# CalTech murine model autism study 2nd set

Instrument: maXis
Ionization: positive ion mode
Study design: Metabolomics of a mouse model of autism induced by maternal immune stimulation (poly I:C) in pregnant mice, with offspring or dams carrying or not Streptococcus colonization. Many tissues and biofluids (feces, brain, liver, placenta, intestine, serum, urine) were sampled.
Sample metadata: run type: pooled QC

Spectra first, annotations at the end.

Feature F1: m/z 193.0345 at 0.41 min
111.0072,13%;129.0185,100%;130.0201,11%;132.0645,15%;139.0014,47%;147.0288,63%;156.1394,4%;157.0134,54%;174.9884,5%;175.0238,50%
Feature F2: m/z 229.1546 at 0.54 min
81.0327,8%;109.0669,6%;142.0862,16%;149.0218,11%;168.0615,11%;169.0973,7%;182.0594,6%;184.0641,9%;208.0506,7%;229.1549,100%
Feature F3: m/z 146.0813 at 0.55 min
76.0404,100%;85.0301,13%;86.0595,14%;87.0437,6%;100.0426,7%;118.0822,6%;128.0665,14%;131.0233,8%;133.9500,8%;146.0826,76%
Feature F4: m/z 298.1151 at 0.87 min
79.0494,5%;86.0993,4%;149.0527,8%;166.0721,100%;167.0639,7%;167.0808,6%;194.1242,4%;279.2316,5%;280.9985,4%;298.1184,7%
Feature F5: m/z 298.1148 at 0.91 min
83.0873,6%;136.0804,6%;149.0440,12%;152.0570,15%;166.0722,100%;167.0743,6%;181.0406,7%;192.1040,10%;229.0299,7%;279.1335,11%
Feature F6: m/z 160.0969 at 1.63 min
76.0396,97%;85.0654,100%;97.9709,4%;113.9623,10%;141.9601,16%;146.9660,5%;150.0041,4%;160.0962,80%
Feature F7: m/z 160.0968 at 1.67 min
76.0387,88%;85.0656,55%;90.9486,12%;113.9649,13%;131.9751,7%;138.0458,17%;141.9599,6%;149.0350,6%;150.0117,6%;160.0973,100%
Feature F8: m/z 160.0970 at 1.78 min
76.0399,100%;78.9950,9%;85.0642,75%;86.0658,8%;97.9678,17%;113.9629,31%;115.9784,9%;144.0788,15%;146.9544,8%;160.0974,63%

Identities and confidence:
F1 (193.0345): Putatively Citric acid (C6H8O7, [M+H]+): C(=O)(O)CC(O)(CC(=O)O)C(=O)O. Compound class: Organic acids and derivatives / Carboxylic acids and derivatives.
Annotated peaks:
175.0238: C6H7O6+ (H2O lost)
157.0134: C6H5O5+ (2 H2O lost)
147.0288: C5H7O5+ (CH2O2 lost)
129.0185: C5H5O4+ (CH2O2 + H2O lost)
111.0072: C5H3O3+ (CH6O4 lost)
F2 (229.1546): Unknown.
F3 (146.0813): C6H12NO3+; most likely C6H11NO3 as [M+H]+. No structure assigned.
Annotated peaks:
146.0826: C6H12NO3+ (precursor)
87.0437: C4H7O2+ (C2H5NO lost)
86.0595: C4H8NO+ (C2H4O2 lost)
76.0404: C2H6NO2+ (C4H6O lost)
F4 (298.1151): The ion is C11H16N5O5+. Class: Purine nucleosides.
Annotated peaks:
298.1184: C11H16N5O5+ (precursor)
167.0808: C8H11N2O2+
166.0721: C6H8N5O+
F5 (298.1148): The ion is C11H16N5O5+. Class: Purine nucleosides.
Annotated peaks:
166.0722: C6H8N5O+
152.0570: C5H6N5O+
149.0440: C5H9O5+
F6 (160.0969): C7H14NO3+; most likely C7H13NO3 as [M+H]+. No structure assigned. Class: Carboxylic acids and derivatives.
Possible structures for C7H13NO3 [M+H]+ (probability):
Gly-C5:0, CCCCC(=O)NCC(=O)O, p=7%
Isovalerylglycine, CC(C)CC(=O)NCC(=O)O, p=7%
something else, p=86%
Annotated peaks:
160.0962: C7H14NO3+ (precursor)
85.0654: C5H9O+ (C2H5NO2 lost)
76.0396: C2H6NO2+ (C5H8O lost)
F7 (160.0968): C7H14NO3+; most likely C7H13NO3 as [M+H]+. No structure assigned. Class: Carboxylic acids and derivatives.
Possible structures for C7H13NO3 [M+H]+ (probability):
Gly-C5:0, CCCCC(=O)NCC(=O)O, p=7%
Isovalerylglycine, CC(C)CC(=O)NCC(=O)O, p=7%
something else, p=86%
Annotated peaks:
160.0973: C7H14NO3+ (precursor)
85.0656: C5H9O+ (C2H5NO2 lost)
76.0387: C2H6NO2+ (C5H8O lost)
F8 (160.0970): C7H14NO3+; most likely C7H13NO3 as [M+H]+. No structure assigned. Class: Carboxylic acids and derivatives.
Possible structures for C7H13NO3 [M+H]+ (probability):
Gly-C5:0, CCCCC(=O)NCC(=O)O, p=7%
Isovalerylglycine, CC(C)CC(=O)NCC(=O)O, p=7%
something else, p=86%
Annotated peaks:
160.0974: C7H14NO3+ (precursor)
85.0642: C5H9O+ (C2H5NO2 lost)
76.0399: C2H6NO2+ (C5H8O lost)
